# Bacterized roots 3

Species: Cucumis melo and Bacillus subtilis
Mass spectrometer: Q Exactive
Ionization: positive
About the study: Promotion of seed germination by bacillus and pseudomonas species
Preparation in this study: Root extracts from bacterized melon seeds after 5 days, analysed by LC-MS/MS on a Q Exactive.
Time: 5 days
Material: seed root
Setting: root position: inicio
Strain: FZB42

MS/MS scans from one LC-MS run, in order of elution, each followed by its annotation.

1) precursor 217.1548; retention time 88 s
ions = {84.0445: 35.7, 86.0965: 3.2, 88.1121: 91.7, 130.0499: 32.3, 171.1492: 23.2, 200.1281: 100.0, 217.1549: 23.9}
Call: C10H21N2O3+; most likely C10H20N2O3 as [M+H]+. No structure assigned. Class: Carboxylic acids and derivatives.
Assigned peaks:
- 84.0445 C4H6NO+
- 88.1121 C5H14N+
- 130.0499 C5H8NO3+ (C5H13N lost)
- 171.1492 C9H19N2O+ (CH2O2 lost)
- 200.1281 C10H18NO3+ (NH3 lost)
- 217.1549 C10H21N2O3+ precursor
Structure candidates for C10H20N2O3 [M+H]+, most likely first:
- 2-amino-5-oxo-5-(pentylamino)pentanoic acid, CCCCCNC(=O)CCC(N)C(=O)O, p=0.17
- CC(C)CCNC(=O)CCC(N)C(=O)O (in silico), p=0.08
- 2-amino-5-(2-methylbutylamino)-5-oxopentanoic acid, CCC(C)CNC(=O)CCC(N)C(=O)O (in silico), p=0.05
- not listed, p=0.70

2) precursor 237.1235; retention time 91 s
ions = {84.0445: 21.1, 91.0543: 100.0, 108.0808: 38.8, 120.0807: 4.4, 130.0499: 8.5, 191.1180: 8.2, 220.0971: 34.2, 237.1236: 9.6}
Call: The ion is C12H17N2O3+. Class: Carboxylic acids and derivatives.
Assigned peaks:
- 84.0445 C4H6NO+
- 91.0543 C7H7+
- 108.0808 C7H10N+
- 120.0807 C8H10N+
- 130.0499 C5H8NO3+
- 191.1180 C11H15N2O+ (CH2O2 lost)
- 220.0971 C12H14NO3+ (NH3 lost)
- 237.1236 C12H17N2O3+ precursor

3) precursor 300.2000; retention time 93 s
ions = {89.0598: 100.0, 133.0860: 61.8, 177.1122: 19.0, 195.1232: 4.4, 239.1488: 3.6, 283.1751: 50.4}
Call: Best structure, with high confidence: Hexaethylene glycol, OCCOCCOCCOCCOCCOCCO (C12H26O7, [M+NH4]+). Class: Organooxygen compounds.
Assigned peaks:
- 89.0598 C4H9O2+
- 133.0860 C6H13O3+
- 195.1232 C8H19O5+
- 283.1751 C12H27O7+ (NH3 lost)
Structure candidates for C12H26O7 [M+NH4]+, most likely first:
- Hexaethylene glycol, OCCOCCOCCOCCOCCOCCO, p=0.95
- not listed, p=0.05

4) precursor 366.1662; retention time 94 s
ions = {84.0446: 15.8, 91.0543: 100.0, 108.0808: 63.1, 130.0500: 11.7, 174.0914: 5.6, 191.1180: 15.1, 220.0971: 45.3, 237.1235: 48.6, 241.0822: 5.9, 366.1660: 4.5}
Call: C17H24N3O6+; most likely C17H23N3O6 as [M+H]+. No structure assigned. Class: Carboxylic acids and derivatives.
Assigned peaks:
- 84.0446 C4H6NO+
- 91.0543 C7H7+
- 108.0808 C7H10N+
- 130.0500 C5H8NO3+
- 174.0914 C11H12NO+
- 191.1180 C11H15N2O+
- 220.0971 C12H14NO3+
- 237.1235 C12H17N2O3+
- 241.0822 C10H13N2O5+
- 366.1660 C17H24N3O6+ precursor
Structure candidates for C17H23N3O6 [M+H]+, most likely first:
- NC(CCC(=O)NC(CCC(=O)NCc1ccccc1)C(=O)O)C(=O)O (in silico), p=0.23
- not listed, p=0.77

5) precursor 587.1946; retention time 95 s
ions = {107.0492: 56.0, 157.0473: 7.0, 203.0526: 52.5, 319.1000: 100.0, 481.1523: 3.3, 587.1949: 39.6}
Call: C24H36NaO15+; most likely C24H36O15 as [M+Na]+. No structure assigned. Class: Fatty Acyls.
Assigned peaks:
- 107.0492 C7H7O+
- 157.0473 C5H10NaO4+
- 203.0526 C6H12NaO6+
- 319.1000 C11H20NaO9+
- 587.1949 C24H36NaO15+ precursor
Structure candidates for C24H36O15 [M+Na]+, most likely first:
- CC(C)(OC1OC(CO)C(O)C(O)C1O)C(O)C(=O)OCc1ccc(OC2OC(CO)C(O)C(O)C2O)cc1, p=0.45
- CC(C)(O)C(OC1OC(CO)C(O)C(O)C1O)C(=O)OCc1ccc(OC2OC(CO)C(O)C(O)C2O)cc1 (in silico), p=0.03
- not listed, p=0.52

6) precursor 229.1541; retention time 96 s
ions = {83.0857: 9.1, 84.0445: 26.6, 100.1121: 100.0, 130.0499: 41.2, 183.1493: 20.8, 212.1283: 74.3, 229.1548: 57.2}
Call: C11H21N2O3+; most likely C11H20N2O3 as [M+H]+. No structure assigned. Class: Carboxylic acids and derivatives.
Assigned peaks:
- 83.0857 C6H11+
- 84.0445 C4H6NO+
- 100.1121 C6H14N+
- 130.0499 C5H8NO3+ (C6H13N lost)
- 183.1493 C10H19N2O+ (CH2O2 lost)
- 212.1283 C11H18NO3+ (NH3 lost)
- 229.1548 C11H21N2O3+ precursor
Structure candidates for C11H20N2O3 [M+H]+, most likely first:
- 2-amino-5-(cyclohexylamino)-5-oxopentanoic acid, NC(CCC(=O)NC1CCCCC1)C(=O)O, p=0.49
- not listed, p=0.51

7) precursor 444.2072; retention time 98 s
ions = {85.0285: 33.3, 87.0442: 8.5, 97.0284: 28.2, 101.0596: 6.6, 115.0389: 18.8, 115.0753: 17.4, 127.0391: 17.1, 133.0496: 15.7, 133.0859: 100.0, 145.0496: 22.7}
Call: C17H34NO12+; most likely C17H30O12 as [M+NH4]+. No structure assigned. Class: Fatty Acyls.
Assigned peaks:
- 85.0285 C4H5O2+
- 87.0442 C4H7O2+
- 97.0284 C5H5O2+
- 101.0596 C5H9O2+
- 115.0389 C5H7O3+
- 115.0753 C6H11O2+
- 127.0391 C6H7O3+
- 133.0496 C5H9O4+
- 133.0859 C6H13O3+
- 145.0496 C6H9O4+

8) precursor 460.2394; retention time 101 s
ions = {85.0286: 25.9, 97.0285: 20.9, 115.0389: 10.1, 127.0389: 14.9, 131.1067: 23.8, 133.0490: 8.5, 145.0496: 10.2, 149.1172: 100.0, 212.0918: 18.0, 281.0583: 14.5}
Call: C18H38NO12+; most likely C18H34O12 as [M+NH4]+. No structure assigned.
Assigned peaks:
- 85.0286 C4H5O2+
- 97.0285 C5H5O2+
- 115.0389 C5H7O3+
- 127.0389 C6H7O3+
- 131.1067 C7H15O2+
- 133.0490 C5H9O4+
- 145.0496 C6H9O4+
- 149.1172 C7H17O3+
- 212.0918 C10H14NO4+

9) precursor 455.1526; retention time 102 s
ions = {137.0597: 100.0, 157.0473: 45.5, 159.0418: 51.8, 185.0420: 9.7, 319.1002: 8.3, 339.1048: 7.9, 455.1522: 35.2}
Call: C19H28NaO11+; most likely C19H28O11 as [M+Na]+. No structure assigned.
Assigned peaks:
- 137.0597 C8H9O2+
- 157.0473 C5H10NaO4+
- 159.0418 C8H8NaO2+
- 185.0420 C6H10NaO5+
- 319.1002 C11H20NaO9+
- 339.1048 C14H20NaO8+
- 455.1522 C19H28NaO11+ precursor

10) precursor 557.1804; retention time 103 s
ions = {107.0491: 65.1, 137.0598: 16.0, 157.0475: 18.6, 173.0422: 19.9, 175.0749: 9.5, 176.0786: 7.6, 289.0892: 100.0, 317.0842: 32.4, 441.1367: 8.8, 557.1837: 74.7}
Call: Not annotated.

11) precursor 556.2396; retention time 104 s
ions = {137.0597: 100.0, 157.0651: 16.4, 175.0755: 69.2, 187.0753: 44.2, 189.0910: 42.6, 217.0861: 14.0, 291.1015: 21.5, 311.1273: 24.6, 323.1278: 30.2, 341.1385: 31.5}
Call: C26H34O12, [M+NH4]+, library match (level 2). SMILES COc1cc(C(O)C2COC(c3ccc(OC4OC(CO)C(O)C(O)C4O)c(OC)c3)C2CO)ccc1O Regioisomers cannot be ruled out by MS2. Compound class: Lignans, neolignans and related compounds > Lignan glycosides.
Assigned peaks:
- 137.0597 C8H9O2+
- 157.0651 C11H9O+
- 175.0755 C11H11O2+
- 187.0753 C12H11O2+
- 189.0910 C12H13O2+
- 217.0861 C13H13O3+
- 291.1015 C19H15O3+

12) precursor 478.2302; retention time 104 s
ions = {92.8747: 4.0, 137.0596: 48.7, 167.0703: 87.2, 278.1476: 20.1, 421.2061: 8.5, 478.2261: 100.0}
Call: No confident match or formula.

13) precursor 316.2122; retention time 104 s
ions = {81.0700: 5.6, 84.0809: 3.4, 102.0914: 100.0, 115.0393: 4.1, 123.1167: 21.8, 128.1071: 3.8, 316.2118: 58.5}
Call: C16H30NO5+; most likely C16H29NO5 as [M+H]+. No structure assigned. Class: Fatty Acyls.
Assigned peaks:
- 81.0700 C6H9+
- 102.0914 C5H12NO+
- 115.0393 C5H7O3+
- 123.1167 C9H15+
- 316.2118 C16H30NO5+ precursor
Structure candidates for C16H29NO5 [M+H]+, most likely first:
- COC(=O)CCC(=O)OCCN1C(C)(C)CC(O)CC1(C)C, p=0.11
- CC1(C)CC(OC(=O)CCCC(=O)O)CC(C)(C)N1CCO (in silico), p=0.03
- COC(=O)CCC(=O)OC1CC(C)(C)N(CCO)C(C)(C)C1 (in silico), p=0.03
- not listed, p=0.83

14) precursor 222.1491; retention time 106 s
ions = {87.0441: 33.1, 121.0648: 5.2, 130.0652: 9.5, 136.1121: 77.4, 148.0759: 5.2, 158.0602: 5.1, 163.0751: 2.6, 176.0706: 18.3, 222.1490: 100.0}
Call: The ion is C13H20NO2+.
Assigned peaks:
- 87.0441 C4H7O2+
- 121.0648 C8H9O+
- 136.1121 C9H14N+ (C4H6O2 lost)
- 148.0759 C9H10NO+ (C4H10O lost)
- 222.1490 C13H20NO2+ precursor

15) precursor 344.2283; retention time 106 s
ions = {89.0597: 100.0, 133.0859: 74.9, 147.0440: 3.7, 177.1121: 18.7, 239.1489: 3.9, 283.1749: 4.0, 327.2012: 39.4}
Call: Best structure, with high confidence: heptaethylene glycol, OCCOCCOCCOCCOCCOCCOCCO (C14H30O8, [M+NH4]+). Class: Organooxygen compounds.
Assigned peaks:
- 89.0597 C4H9O2+
- 133.0859 C6H13O3+
- 177.1121 C8H17O4+
- 327.2012 C14H31O8+ (NH3 lost)
Structure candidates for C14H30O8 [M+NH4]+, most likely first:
- heptaethylene glycol, OCCOCCOCCOCCOCCOCCOCCO, p=0.96
- not listed, p=0.04

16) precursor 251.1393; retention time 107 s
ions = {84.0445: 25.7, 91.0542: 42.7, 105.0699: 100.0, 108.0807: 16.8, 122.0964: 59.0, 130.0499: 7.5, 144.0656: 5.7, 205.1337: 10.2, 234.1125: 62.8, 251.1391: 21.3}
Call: C13H19N2O3+; most likely C13H18N2O3 as [M+H]+. No structure assigned. Class: Carboxylic acids and derivatives.
Assigned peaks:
- 84.0445 C4H6NO+
- 91.0542 C7H7+
- 105.0699 C8H9+
- 108.0807 C7H10N+
- 122.0964 C8H12N+
- 130.0499 C5H8NO3+
- 144.0656 C6H10NO3+
- 205.1337 C12H17N2O+ (CH2O2 lost)
- 234.1125 C13H16NO3+ (NH3 lost)
- 251.1391 C13H19N2O3+ precursor
Structure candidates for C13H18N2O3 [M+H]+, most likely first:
- 2-amino-5-oxo-5-(2-phenylethylamino)pentanoic acid, NC(CCC(=O)NCCc1ccccc1)C(=O)O (in silico), p=0.23
- not listed, p=0.77

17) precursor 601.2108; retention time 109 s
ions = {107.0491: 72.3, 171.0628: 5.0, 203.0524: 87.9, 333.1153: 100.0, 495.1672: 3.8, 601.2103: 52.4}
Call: C25H38NaO15+; most likely C25H38O15 as [M+Na]+. No structure assigned. Class: Organooxygen compounds.
Assigned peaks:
- 107.0491 C7H7O+
- 171.0628 C6H12NaO4+
- 203.0524 C6H12NaO6+
- 333.1153 C12H22NaO9+
- 601.2103 C25H38NaO15+ precursor
Structure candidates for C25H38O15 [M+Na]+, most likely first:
- CCC(C)(OC1OC(CO)C(O)C(O)C1O)C(O)C(=O)OCc1ccc(OC2OC(CO)C(O)C(O)C2O)cc1 (in silico), p=0.11
- CCC(C)(O)C(OC1OC(CO)C(O)C(O)C1O)C(=O)OCc1ccc(OC2OC(CO)C(O)C(O)C2O)cc1 (in silico), p=0.03
- not listed, p=0.86

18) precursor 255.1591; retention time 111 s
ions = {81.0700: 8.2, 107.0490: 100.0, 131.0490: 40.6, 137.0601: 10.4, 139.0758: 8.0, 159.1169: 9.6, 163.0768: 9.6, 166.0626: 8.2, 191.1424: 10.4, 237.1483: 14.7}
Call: Tentative composition C14H23O4+.
Assigned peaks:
- 81.0700 C6H9+
- 107.0490 C7H7O+
- 131.0490 C9H7O+
- 137.0601 C8H9O2+
- 139.0758 C8H11O2+
- 159.1169 C12H15+ (C2H8O4 lost)
- 191.1424 C13H19O+ (CH2O2 + H2O lost)
- 237.1483 C14H21O3+ (H2O lost)

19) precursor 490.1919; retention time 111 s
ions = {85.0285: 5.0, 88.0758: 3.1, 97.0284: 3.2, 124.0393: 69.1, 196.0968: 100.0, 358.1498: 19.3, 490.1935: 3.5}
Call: The ion is C21H32NO12+. Class: Pyridines and derivatives.
Assigned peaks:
- 85.0285 C4H5O2+
- 124.0393 C6H6NO2+
- 196.0968 C10H14NO3+
- 358.1498 C16H24NO8+
- 490.1935 C21H32NO12+ precursor

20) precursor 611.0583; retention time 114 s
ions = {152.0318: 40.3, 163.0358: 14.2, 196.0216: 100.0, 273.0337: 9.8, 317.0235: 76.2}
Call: No annotation.

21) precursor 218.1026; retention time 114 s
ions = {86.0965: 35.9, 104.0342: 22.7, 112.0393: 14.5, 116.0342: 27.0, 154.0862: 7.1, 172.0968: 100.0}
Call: C9H16NO5+; most likely C9H15NO5 as [M+H]+. No structure assigned. Class: Carboxylic acids and derivatives.
Assigned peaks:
- 86.0965 C5H12N+
- 104.0342 C3H6NO3+
- 112.0393 C5H6NO2+
- 116.0342 C4H6NO3+
- 154.0862 C8H12NO2+ (CH2O2 + H2O lost)
- 172.0968 C8H14NO3+ (CH2O2 lost)
Structure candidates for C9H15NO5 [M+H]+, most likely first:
- 2-[(2-carboxyacetyl)amino]-4-methylpentanoic acid, CC(C)CC(NC(=O)CC(=O)O)C(=O)O (in silico), p=0.20
- not listed, p=0.80

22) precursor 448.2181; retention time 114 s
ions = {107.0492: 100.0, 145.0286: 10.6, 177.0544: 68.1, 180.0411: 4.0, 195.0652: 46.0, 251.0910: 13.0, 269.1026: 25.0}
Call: Unknown.

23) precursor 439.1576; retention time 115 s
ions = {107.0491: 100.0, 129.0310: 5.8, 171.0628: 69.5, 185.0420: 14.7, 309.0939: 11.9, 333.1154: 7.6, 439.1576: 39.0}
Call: The ion is C19H28NaO10+. Class: Organooxygen compounds.
Assigned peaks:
- 107.0491 C7H7O+
- 129.0310 C7H6NaO+
- 171.0628 C6H12NaO4+
- 185.0420 C6H10NaO5+
- 309.0939 C13H18NaO7+
- 333.1154 C12H22NaO9+
- 439.1576 C19H28NaO10+ precursor

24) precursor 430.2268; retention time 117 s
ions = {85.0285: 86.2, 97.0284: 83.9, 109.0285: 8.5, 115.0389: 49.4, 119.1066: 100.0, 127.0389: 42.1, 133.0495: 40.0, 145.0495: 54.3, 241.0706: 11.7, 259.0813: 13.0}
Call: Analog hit: 3-Hexenylvicianoside | CCC=CCCOC1OC(COC2OCC(O)C(O)C2O)C(O)C(O)C1O | [M+NH4]+ | delta +18.0106 | +H2O. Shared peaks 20, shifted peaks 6. That gives C17H36NO11+. Treat the relationship as a lead only.
Assigned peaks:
- 85.0285 C4H5O2+
- 97.0284 C5H5O2+
- 109.0285 C6H5O2+
- 115.0389 C5H7O3+
- 119.1066 C6H15O2+
- 127.0389 C6H7O3+
- 133.0495 C5H9O4+
- 145.0495 C6H9O4+

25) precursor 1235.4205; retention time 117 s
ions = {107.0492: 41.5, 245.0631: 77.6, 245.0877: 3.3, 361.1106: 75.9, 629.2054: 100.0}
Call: Unassigned.

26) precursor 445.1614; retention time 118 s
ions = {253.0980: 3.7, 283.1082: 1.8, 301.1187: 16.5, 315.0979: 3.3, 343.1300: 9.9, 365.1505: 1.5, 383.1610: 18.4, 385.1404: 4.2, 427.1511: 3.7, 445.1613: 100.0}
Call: C17H30N2NaO8S+; most likely C17H30N2O8S as [M+Na]+. No structure assigned. Another ion of the same compound would help confirm this.
Assigned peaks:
- 253.0980 C10H18N2NaO2S+
- 283.1082 C11H20N2NaO3S+
- 315.0979 C11H20N2NaO5S+
- 343.1300 C13H24N2NaO5S+
- 365.1505 C16H26N2NaO4S+ (CH4O4 lost)
- 383.1610 C16H28N2NaO5S+ (CH2O3 lost)
- 385.1404 C15H26N2NaO6S+ (C2H4O2 lost)
- 427.1511 C17H28N2NaO7S+ (H2O lost)
- 445.1613 C17H30N2NaO8S+ precursor

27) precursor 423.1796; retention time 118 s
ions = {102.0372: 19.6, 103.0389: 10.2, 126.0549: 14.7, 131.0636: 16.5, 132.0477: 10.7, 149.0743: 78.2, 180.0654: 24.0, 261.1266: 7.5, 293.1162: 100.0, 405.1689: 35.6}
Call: C17H31N2O8S+; most likely C17H30N2O8S as [M+H]+. No structure assigned.
Assigned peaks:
- 102.0372 C4H8NS+
- 103.0389 C4H7O3+
- 126.0549 C6H8NO2+
- 131.0636 C5H11N2S+
- 132.0477 C5H10NOS+
- 149.0743 C5H13N2OS+
- 180.0654 C9H10NO3+
- 261.1266 C11H21N2O3S+
- 293.1162 C11H21N2O5S+
- 405.1689 C17H29N2O7S+ (H2O lost)
Structure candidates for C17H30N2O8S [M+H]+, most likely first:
- CC(C)(CO)C(O)C(=O)NCCC(=O)NCCSC(=O)CC(O)CCC(=O)O, p=0.11
- CC(O)(CC(=O)O)CC(=O)SCCNC(=O)CCNC(=O)C(O)C(C)(C)CO (in silico), p=0.05
- not listed, p=0.84

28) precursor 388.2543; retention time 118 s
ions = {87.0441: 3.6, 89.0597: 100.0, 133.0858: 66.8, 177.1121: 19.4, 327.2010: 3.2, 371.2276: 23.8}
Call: Best structure, with high confidence: Octaethylene glycol, OCCOCCOCCOCCOCCOCCOCCOCCO (C16H34O9, [M+NH4]+). Class: Organooxygen compounds.
Assigned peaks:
- 89.0597 C4H9O2+
- 133.0858 C6H13O3+
- 177.1121 C8H17O4+
- 371.2276 C16H35O9+ (NH3 lost)
Structure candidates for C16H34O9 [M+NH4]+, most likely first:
- Octaethylene glycol, OCCOCCOCCOCCOCCOCCOCCOCCO, p=0.91
- not listed, p=0.09

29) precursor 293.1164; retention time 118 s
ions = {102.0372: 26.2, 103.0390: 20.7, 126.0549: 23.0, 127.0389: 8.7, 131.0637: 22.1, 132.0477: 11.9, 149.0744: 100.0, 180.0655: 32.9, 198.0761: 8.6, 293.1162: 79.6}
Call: The ion is C11H21N2O5S+.
Assigned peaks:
- 102.0372 C4H8NS+
- 103.0390 C4H7O3+
- 126.0549 C6H8NO2+
- 127.0389 C6H7O3+
- 131.0637 C5H11N2S+
- 132.0477 C5H10NOS+
- 149.0744 C5H13N2OS+
- 180.0655 C9H10NO3+
- 198.0761 C9H12NO4+ (C2H9NOS lost)
- 293.1162 C11H21N2O5S+ precursor

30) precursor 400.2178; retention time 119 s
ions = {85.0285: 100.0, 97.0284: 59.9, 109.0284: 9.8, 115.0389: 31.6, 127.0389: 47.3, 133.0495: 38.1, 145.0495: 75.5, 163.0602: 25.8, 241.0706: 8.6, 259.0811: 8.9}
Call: C16H34NO10+; most likely C16H30O10 as [M+NH4]+. No structure assigned. Class: Fatty Acyls.
Assigned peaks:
- 85.0285 C4H5O2+
- 97.0284 C5H5O2+
- 109.0284 C6H5O2+
- 115.0389 C5H7O3+
- 127.0389 C6H7O3+
- 133.0495 C5H9O4+
- 145.0495 C6H9O4+
- 163.0602 C6H11O5+
Structure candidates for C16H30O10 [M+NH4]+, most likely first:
- CC(C)CCOC1OC(COC2OCC(O)C(O)C2O)C(O)C(O)C1O, p=0.13
- CCCCCOC1OC(COC2OCC(O)C(O)C2O)C(O)C(O)C1O (in silico), p=0.07
- not listed, p=0.80

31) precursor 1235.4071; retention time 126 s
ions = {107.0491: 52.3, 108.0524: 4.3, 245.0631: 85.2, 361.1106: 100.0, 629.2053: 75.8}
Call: No annotation.

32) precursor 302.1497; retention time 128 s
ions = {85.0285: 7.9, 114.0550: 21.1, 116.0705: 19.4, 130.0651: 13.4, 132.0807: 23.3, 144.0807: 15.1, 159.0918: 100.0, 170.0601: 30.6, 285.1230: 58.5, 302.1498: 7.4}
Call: Tentative: trp-pro (C16H19N3O3, [M+H]+), c12ccccc1c(CC(N)C(=O)N1CCCC1C(=O)O)c[nH]2, or a close isomer. Belongs to Carboxylic acids and derivatives.
Assigned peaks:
- 132.0807 C9H10N+
- 144.0807 C10H10N+
- 159.0918 C10H11N2+
- 170.0601 C11H8NO+
- 285.1230 C16H17N2O3+ (NH3 lost)
- 302.1498 C16H20N3O3+ precursor

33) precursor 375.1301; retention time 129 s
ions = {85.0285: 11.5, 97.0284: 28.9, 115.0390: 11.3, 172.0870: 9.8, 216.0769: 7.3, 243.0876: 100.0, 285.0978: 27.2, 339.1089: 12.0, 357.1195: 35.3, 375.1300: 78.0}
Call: C17H19N4O6+; most likely C17H18N4O6 as [M+H]+. No structure assigned. Class: Pteridines and derivatives.
Assigned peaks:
- 85.0285 C4H5O2+
- 97.0284 C5H5O2+
- 115.0390 C5H7O3+
- 172.0870 C10H10N3+
- 216.0769 C11H10N3O2+
- 243.0876 C12H11N4O2+
- 285.0978 C14H13N4O3+ (C3H6O3 lost)
- 339.1089 C17H15N4O4+ (2 H2O lost)
- 357.1195 C17H17N4O5+ (H2O lost)
- 375.1300 C17H19N4O6+ precursor
Structure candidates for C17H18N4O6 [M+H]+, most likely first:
- Cc1cc2nc3c(=O)[nH]c(=O)nc-3n(CC(O)C(O)C(=O)CO)c2cc1C, p=0.30
- Cc1cc2nc3c(=O)[nH]c(=O)nc-3n(CC3OC(O)C(O)C3O)c2cc1C, p=0.12
- not listed, p=0.58

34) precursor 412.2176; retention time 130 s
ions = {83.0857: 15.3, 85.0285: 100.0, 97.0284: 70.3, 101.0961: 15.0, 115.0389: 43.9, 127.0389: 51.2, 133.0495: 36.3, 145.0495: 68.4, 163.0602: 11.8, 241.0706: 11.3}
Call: 3-Hexenylvicianoside, C17H30O10, [M+NH4]+, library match (level 2). SMILES CCC=CCCOC1OC(COC2OCC(O)C(O)C2O)C(O)C(O)C1O Isomers are not excluded. Class: Lipids and lipid-like molecules > Fatty Acyls.
Assigned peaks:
- 83.0857 C6H11+
- 85.0285 C4H5O2+
- 97.0284 C5H5O2+
- 101.0961 C6H13O+
- 115.0389 C5H7O3+
- 127.0389 C6H7O3+
- 133.0495 C5H9O4+
- 145.0495 C6H9O4+
- 163.0602 C6H11O5+

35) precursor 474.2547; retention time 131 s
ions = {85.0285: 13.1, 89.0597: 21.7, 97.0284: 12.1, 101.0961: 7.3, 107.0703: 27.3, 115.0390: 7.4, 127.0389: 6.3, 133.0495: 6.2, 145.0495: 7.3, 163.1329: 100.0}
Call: C19H40NO12+; most likely C19H36O12 as [M+NH4]+. No structure assigned. Class: Organooxygen compounds.
Assigned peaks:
- 85.0285 C4H5O2+
- 89.0597 C4H9O2+
- 97.0284 C5H5O2+
- 101.0961 C6H13O+
- 107.0703 C4H11O3+
- 115.0390 C5H7O3+
- 127.0389 C6H7O3+
- 133.0495 C5H9O4+
- 145.0495 C6H9O4+
- 163.1329 C8H19O3+

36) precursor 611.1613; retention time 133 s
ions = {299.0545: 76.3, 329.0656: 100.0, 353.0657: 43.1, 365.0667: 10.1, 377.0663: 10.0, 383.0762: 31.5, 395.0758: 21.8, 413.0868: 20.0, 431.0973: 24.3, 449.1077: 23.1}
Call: The ion is C27H31O16+. Class: Flavonoids.
Assigned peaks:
- 299.0545 C16H11O6+
- 329.0656 C17H13O7+
- 353.0657 C19H13O7+
- 383.0762 C20H15O8+
- 413.0868 C21H17O9+
- 431.0973 C21H19O10+
- 449.1077 C21H21O11+

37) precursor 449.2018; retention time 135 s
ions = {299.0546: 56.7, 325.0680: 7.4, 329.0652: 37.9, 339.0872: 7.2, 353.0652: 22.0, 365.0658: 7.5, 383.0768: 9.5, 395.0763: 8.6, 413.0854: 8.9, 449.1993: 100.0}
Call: Not annotated.

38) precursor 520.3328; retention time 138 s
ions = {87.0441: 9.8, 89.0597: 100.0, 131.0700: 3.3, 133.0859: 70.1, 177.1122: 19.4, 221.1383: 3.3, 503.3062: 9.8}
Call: undecaethylene glycol, C22H46O12, [M+NH4]+, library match (level 2). SMILES OCCOCCOCCOCCOCCOCCOCCOCCOCCOCCOCCO. (Organic oxygen compounds > Organooxygen compounds).
Assigned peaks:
- 87.0441 C4H7O2+
- 89.0597 C4H9O2+
- 131.0700 C6H11O3+
- 133.0859 C6H13O3+
- 177.1122 C8H17O4+
- 221.1383 C10H21O5+
- 503.3062 C22H47O12+ (NH3 lost)
